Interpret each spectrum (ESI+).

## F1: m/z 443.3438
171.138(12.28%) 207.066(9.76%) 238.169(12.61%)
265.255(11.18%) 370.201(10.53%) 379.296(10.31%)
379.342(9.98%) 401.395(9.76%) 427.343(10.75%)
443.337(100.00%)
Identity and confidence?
No annotation. Elutes at 7.7 min.

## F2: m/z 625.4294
283.248(12.60%) 381.351(96.58%) [C28H45+] 382.353(31.84%)
391.334(11.18%) 399.362(76.86%) [C28H47O+] 400.368(17.86%)
409.347(65.48%) 410.347(27.88%) 427.355(100.00%) [C29H47O2+]
428.361(32.47%)
What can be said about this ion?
C35H61O9+; most likely C35H60O9 as [M+H]+. No structure assigned. Class: Steroids and steroid derivatives. Confidence 0.95. Elutes at 7.7 min.

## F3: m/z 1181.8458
411.362(100.00%) [C29H47O+] 412.367(28.47%) 413.369(6.04%)
429.372(13.40%) [C29H49O2+] 430.368(2.01%) 591.426(14.97%)
592.425(6.19%)
What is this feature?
The ion is C70H117O14+. Class: Steroids and steroid derivatives. Confidence 0.92. Elutes at 8.0 min.
Chance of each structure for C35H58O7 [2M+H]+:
  CCC(CCC(C)C1CCC2C3C(=O)C=C4CC(OC5OC(CO)C(O)C(O)C5O)CCC4(C)C3CCC12C)C(C)C 30%
  none of these 70%

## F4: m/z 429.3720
211.146(20.67%) 213.162(18.60%) 253.195(15.60%)
267.210(18.65%) 271.205(23.22%) [C19H27O+] 281.224(20.96%)
295.242(18.91%) 393.352(100.00%) [C29H45+ (2 H2O lost)] 411.361(76.32%) [C29H47O+ (H2O lost)]
412.367(47.80%)
Identity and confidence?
The ion is C29H49O2+. Confidence 1.00. Elutes at 8.4 min.

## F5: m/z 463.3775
199.148(10.82%) [C15H19+] 227.180(19.30%) [C17H23+] 233.225(13.87%)
241.196(28.88%) [C18H25+] 381.350(100.00%) [C28H45+ (CH6O4 lost)] 382.357(34.57%) [C28H46+•]
399.363(34.42%) [C28H47O+ (CH2O2 + H2O lost)] 409.347(31.59%) [C29H45O+ (3 H2O lost)] 410.354(10.69%)
427.359(24.21%) [C29H47O2+ (2 H2O lost)]
What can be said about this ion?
C29H51O4+; most likely C29H50O4 as [M+H]+. No structure assigned. Confidence 0.96. Elutes at 9.0 min.

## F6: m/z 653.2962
479.243(9.30%) 551.258(9.36%) 561.250(9.07%) [C34H33N4O4+ (C3H8O3 lost)]
564.270(11.76%) [C31H38N3O7+ (C6H3N lost)] 565.280(26.10%) [C34H37N4O4+ (C3H4O3 lost)] 566.288(100.00%)
567.293(36.84%) 593.269(15.55%) 621.276(12.68%)
653.291(18.74%) [C37H41N4O7+ (precursor)]
Identity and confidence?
C37H41N4O7+; most likely C37H40N4O7 as [M+H]+. No structure assigned. Class: Tetrapyrroles and derivatives. Confidence 0.95. Elutes at 9.0 min.
Chance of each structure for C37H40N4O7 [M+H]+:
  C=Cc1c(C)c2cc3nc(c4c5nc(cc6[nH]c(cc1[nH]2)c(C)c6CC)C(C)=C5C(=O)OC4(OC)C(=O)OC)C(CCC(=O)OC)C3C 15%
  C=Cc1c(C)c2cc3nc(c(C(=O)C(=O)OC)c4nc(cc5[nH]c(cc1[nH]2)c(C)c5CC)C(C)=C4C(=O)OC)C(CCC(=O)OC)C3C (in silico) 5%
  none of these 80%

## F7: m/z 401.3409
175.113(9.69%) 213.161(9.88%) 229.159(17.58%) [C16H21O+]
247.243(8.98%) [C18H31+] 271.207(8.63%) 341.282(11.11%)
365.319(23.60%) [C27H41+ (2 H2O lost)] 383.330(53.47%) [C27H43O+ (H2O lost)] 384.332(13.00%)
401.341(100.00%) [C27H45O2+ (precursor)]
Which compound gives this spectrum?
The ion is C27H45O2+. Class: Steroids and steroid derivatives. Confidence 1.00. Elutes at 9.0 min.
Chance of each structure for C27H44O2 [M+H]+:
  alfacalcidol, C=C1C(=CC=C2CCCC3(C)C2CCC3C(C)CCCC(C)C)CC(O)CC1O 46%
  Calcidiol, C=C1CCC(O)CC1=CC=C1CCCC2(C)C1CCC2C(C)CCCC(C)(C)O 18%
  Cholesta-5,7-diene-1,3-diol, CC(C)CCCC(C)C1CCC2C3=CC=C4CC(O)CC(O)C4(C)C3CCC21C 3%
  none of these 33%

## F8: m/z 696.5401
207.174(12.99%) [C14H23O+] 250.253(25.88%) [C17H32N+] 262.252(100.00%) [C18H32N+]
500.378(13.51%) 516.480(12.27%) 518.491(23.07%) [C34H64NO2+]
597.490(48.85%) [C39H65O4+ (CH9NO4 lost)] 633.445(15.91%) 693.471(35.96%)
694.458(36.79%)
Which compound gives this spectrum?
The ion is C40H74NO8+. Class: Sphingolipids. Confidence 0.94. Elutes at 9.5 min.

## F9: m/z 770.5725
184.073(61.38%) [C5H15NO4P+] 243.210(22.74%) [C18H27+] 273.217(27.20%)
278.246(59.47%) [C18H32NO+] 290.247(100.00%) [C19H32NO+] 291.234(33.18%)
308.260(21.34%) [C19H34NO2+] 572.499(43.14%) 590.520(33.64%)
597.477(18.98%)
Identity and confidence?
Formula only (level 4): ion C43H81NO8P+; adduct uncertain. Elutes at 9.5 min.

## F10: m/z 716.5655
264.268(12.24%) [C18H34N+] 272.258(12.43%) [C16H34NO2+] 282.280(22.53%) [C18H36NO+]
518.498(9.58%) 536.502(100.00%) [C34H66NO3+] 537.506(40.36%)
538.513(16.33%) 554.517(9.49%) 575.499(37.08%)
576.504(7.64%)
Which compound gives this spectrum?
C40H78NO9+; most likely C40H77NO9 as [M+H]+. No structure assigned. Class: Sphingolipids. Confidence 0.93. Elutes at 9.6 min.

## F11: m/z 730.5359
184.068(7.04%) 195.006(10.28%) [C5H8O6P+] 263.234(7.25%)
537.483(10.05%) 538.485(8.04%) [C33H64NO4+] 589.519(100.00%) [C38H69O4+]
590.516(21.84%) [C37H68NO4+] 591.526(10.05%) 727.454(9.34%)
727.959(12.61%)
Best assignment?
The ion is C40H77NO8P+. Class: Glycerophospholipids. Confidence 1.00. Elutes at 9.7 min.

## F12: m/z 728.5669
259.242(13.67%) [C19H31+] 272.257(18.36%) [C16H34NO2+] 276.268(100.00%) [C19H34N+]
277.271(20.20%) 294.280(7.41%) [C19H36NO+] 338.304(7.12%) [C21H40NO2+]
368.317(15.19%) [C22H42NO3+] 530.492(18.18%) [C35H64NO2+] 531.494(6.89%)
589.516(9.99%) [C38H69O4+]
Identity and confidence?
[M+H]+ of HexCer 35:2;O3, C41H77NO9. Confidence 0.95. Elutes at 9.7 min.

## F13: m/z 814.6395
184.074(15.20%) 260.235(5.82%) 261.221(10.58%) [C18H29O+]
278.248(9.00%) [C18H32NO+] 296.257(9.25%) [C18H34NO2+] 634.574(100.00%) [C40H76NO4+]
635.581(34.96%) 636.578(7.50%) 652.584(16.58%) [C40H78NO5+]
653.588(9.39%) [C44H77O3+]
Which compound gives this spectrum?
C46H88NO10+; most likely C46H87NO10 as [M+H]+. No structure assigned. Class: Sphingolipids. Confidence 0.96. Elutes at 9.8 min.

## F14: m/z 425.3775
189.163(95.75%) [C14H21+] 191.177(57.28%) 203.179(85.06%) [C15H23+]
205.195(72.31%) [C15H25+] 215.179(73.39%) [C16H23+] 217.194(55.32%)
229.196(38.82%) [C17H25+] 245.225(69.82%) 271.241(100.00%) [C20H31+]
407.368(81.93%) [C30H47+ (H2O lost)]
Annotation?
The ion is C30H49O+. Confidence 1.00. Elutes at 10.0 min.

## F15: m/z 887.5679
533.256(28.86%) 592.265(22.31%) 593.279(87.60%) [C37H39NO6+•]
594.280(24.96%) 595.280(11.41%) [C36H39N2O6+] 869.555(36.23%) [C55H73N4O5+ (H2O lost)]
870.564(10.61%) [C55H74N4O5+•] 885.557(12.22%) 885.662(11.04%)
887.564(100.00%) [C55H75N4O6+ (precursor)]
What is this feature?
C55H75N4O6+; most likely C55H74N4O6 as [M+H]+. No structure assigned. Confidence 0.93. Elutes at 11.2 min.

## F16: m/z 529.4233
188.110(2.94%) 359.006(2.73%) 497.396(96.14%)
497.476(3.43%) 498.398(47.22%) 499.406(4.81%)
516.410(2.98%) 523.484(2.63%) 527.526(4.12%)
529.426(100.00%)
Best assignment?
No confident match or formula. Elutes at 11.2 min.

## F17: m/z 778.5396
184.072(74.02%) [C9H12O4+•] 244.022(71.29%) [C5H11NO8P+] 370.168(100.00%) [C22H27O3P+•]
438.232(98.63%) 450.234(71.29%) 492.275(38.87%)
506.291(91.21%) 508.292(36.13%) 574.350(47.27%) [C29H53NO8P+]
778.549(96.88%)
Best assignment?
Lipid: PC 36:6 (C44H76NO8P, [M+H]+). Sum composition; the individual chains are not resolved. Elutes at 11.3 min.

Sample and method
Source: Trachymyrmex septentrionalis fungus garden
Mass spectrometer: maXis
Study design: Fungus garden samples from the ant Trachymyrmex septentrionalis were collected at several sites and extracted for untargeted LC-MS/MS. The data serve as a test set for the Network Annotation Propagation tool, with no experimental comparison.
Method: C18 reversed phase, ESI, maXis Q-TOF
Material: fungus garden
Extract: dichloromethane/methanol
Title: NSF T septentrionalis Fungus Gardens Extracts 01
